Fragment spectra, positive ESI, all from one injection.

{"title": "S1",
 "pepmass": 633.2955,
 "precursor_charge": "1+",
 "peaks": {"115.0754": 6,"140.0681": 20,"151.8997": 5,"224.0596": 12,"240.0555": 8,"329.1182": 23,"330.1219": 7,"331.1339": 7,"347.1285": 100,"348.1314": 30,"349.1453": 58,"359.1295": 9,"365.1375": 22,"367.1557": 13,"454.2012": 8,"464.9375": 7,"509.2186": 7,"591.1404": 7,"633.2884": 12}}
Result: No confident match or formula. Eluted at 307 s.

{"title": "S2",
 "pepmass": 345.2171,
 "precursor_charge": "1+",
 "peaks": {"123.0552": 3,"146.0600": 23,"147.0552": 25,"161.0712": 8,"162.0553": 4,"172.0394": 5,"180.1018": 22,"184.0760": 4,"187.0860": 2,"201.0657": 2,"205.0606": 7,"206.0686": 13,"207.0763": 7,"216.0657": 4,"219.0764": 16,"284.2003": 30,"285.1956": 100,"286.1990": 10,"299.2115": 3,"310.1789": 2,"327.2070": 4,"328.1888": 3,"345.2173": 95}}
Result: Ion C20H29N2O3+, likely [M+H]+ of C20H28N2O3; structure open. (p = 0.86). Eluted at 306 s.
Peak formulas, by exact mass: 146.0600 C9H8NO+; 147.0552 C8H7N2O+; 161.0712 C9H9N2O+; 162.0553 C9H8NO2+; 172.0394 C10H6NO2+; 180.1018 C10H14NO2+; 205.0606 C10H9N2O3+; 206.0686 C10H10N2O3+•; 207.0763 C10H11N2O3+; 216.0657 C12H10NO3+; 219.0764 C11H11N2O3+; 284.2003 C19H26NO+; 285.1956 C18H25N2O+; 345.2173 C20H29N2O3+ (precursor)

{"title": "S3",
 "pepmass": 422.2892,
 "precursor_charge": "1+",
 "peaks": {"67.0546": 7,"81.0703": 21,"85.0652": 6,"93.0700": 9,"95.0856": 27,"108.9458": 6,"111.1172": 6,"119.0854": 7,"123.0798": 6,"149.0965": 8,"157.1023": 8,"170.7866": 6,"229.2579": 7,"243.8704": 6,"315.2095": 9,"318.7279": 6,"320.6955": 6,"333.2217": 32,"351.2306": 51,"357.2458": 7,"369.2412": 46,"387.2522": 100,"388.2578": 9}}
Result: Ion C24H40NO5+, likely [M+NH4]+ of C24H36O5; structure open. (p = 0.93). Eluted at 305 s.
Candidates for C24H36O5 [M+NH4]+, with the chance of each: 0.19 3a-7,12-diketo-cholanic-acid, CC(CCC(=O)O)C1CCC2C3C(=O)CC4CC(O)CCC4(C)C3CC(=O)C12C; 0.07 3alpha,12alpha-Dihydroxy-6-oxo-5beta-chol-7-en-24-oic Acid, CC(CCC(=O)O)C1CCC2C3=CC(=O)C4CC(O)CCC4(C)C3CC(O)C21C; 0.04 6,7-diketolithocholic acid, CC(CCC(=O)O)C1CCC2C3C(=O)C(=O)C4CC(O)CCC4(C)C3CCC12C; 0.03 2beta,3beta-Dihydroxy-6-oxo-5alpha-chol-7-en-24-oic acid, CC(CCC(=O)O)C1CCC2C3=CC(=O)C4CC(O)C(O)CC4(C)C3CCC21C; 0.67 something else
Peak formulas, by exact mass: 67.0546 C5H7+; 81.0703 C6H9+; 85.0652 C5H9O+; 93.0700 C7H9+; 95.0856 C7H11+; 111.1172 C8H15+; 119.0854 C9H11+; 123.0798 C8H11O+; 149.0965 C10H13O+; 333.2217 C24H29O+; 351.2306 C24H31O2+; 369.2412 C24H33O3+; 387.2522 C24H35O4+

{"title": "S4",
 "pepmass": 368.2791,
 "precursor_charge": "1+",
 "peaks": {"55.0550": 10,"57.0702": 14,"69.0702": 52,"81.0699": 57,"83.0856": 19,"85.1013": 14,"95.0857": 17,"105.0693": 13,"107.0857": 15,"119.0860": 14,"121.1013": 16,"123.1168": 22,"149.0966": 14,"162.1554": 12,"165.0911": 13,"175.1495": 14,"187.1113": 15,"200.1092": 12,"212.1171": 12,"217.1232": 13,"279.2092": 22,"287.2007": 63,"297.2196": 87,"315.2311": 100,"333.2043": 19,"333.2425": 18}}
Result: Ion C21H38NO4+, likely [M+NH4]+ of C21H34O4; structure open. (p = 0.97). Eluted at 305 s.
Candidates for C21H34O4 [M+NH4]+, with the chance of each: 0.26 Isocarbacyclin, CCCCCC(O)C=CC1C(O)CC2C=C(CCCCC(=O)O)CC21; 0.11 5-trans U-46619, CCCCCC(O)C=CC1C2CC(CO2)C1CC=CCCCC(=O)O; 0.07 Tetrahydrocorticosterone, CC12CC(O)C3C(CCC4CC(O)CCC43C)C1CCC2C(=O)CO; 0.06 9-Deoxy-9-methylene-PGE2, C=C1CC(O)C(C=CC(O)CCCCC)C1CC=CCCCC(=O)O; 0.04 5-trans U-44069, CCCCCC(O)C=CC1C2COC(C2)C1CC=CCCCC(=O)O; 0.46 something else
Peak formulas, by exact mass: 55.0550 C4H7+; 57.0702 C4H9+; 69.0702 C5H9+; 81.0699 C6H9+; 83.0856 C6H11+; 85.1013 C6H13+; 95.0857 C7H11+; 105.0693 C8H9+; 107.0857 C8H11+; 119.0860 C9H11+; 121.1013 C9H13+; 123.1168 C9H15+; 149.0966 C10H13O+; 165.0911 C10H13O2+; 187.1113 C13H15O+; 287.2007 C19H27O2+; 315.2311 C21H31O2+; 333.2425 C21H33O3+

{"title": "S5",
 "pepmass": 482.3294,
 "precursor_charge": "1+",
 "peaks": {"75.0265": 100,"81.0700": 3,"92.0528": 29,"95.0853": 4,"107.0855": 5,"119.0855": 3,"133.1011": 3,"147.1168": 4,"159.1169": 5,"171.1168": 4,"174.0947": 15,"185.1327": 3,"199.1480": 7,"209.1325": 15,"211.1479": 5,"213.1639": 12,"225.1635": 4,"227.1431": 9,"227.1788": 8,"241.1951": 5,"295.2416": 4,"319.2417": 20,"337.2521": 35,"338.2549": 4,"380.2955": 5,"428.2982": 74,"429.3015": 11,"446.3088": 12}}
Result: Ion C27H48NO4S+, likely [M+H]+ of C27H47NO4S; structure open. (p = 0.97). Eluted at 309 s.
Candidates for C27H47NO4S [M+H]+, with the chance of each: 0.45 CSCCNC(=O)CCC(C)C1CCC2C3C(O)CC4CC(O)CCC4(C)C3CC(O)C12C; 0.14 CSCCNC(=O)CCC(C)C1CCC2C3C(O)C(O)C4CC(O)CCC4(C)C3CCC12C; 0.03 CSCCNC(=O)CCC(C)C1C(O)CC2C3C(O)CC4CC(O)CCC4(C)C3CCC21C (in silico); 0.38 something else
Peak formulas, by exact mass: 75.0265 C3H7S+; 92.0528 C3H10NS+; 107.0855 C8H11+; 147.1168 C11H15+; 159.1169 C12H15+; 174.0947 C8H16NOS+; 199.1480 C15H19+; 209.1325 C16H17+; 211.1479 C16H19+; 213.1639 C16H21+; 227.1431 C16H19O+; 227.1788 C17H23+; 241.1951 C18H25+; 319.2417 C24H31+; 337.2521 C24H33O+; 380.2955 C26H38NO+; 428.2982 C27H42NOS+; 446.3088 C27H44NO2S+

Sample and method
Source: Mus musculus
Instrument: Q Exactive
Preparation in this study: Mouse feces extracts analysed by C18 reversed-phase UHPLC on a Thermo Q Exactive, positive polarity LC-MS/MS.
Sample metadata: medium: high-fat diet; genotype: Fpr1 knockout; material: feces
Study: SEED - Fpr1
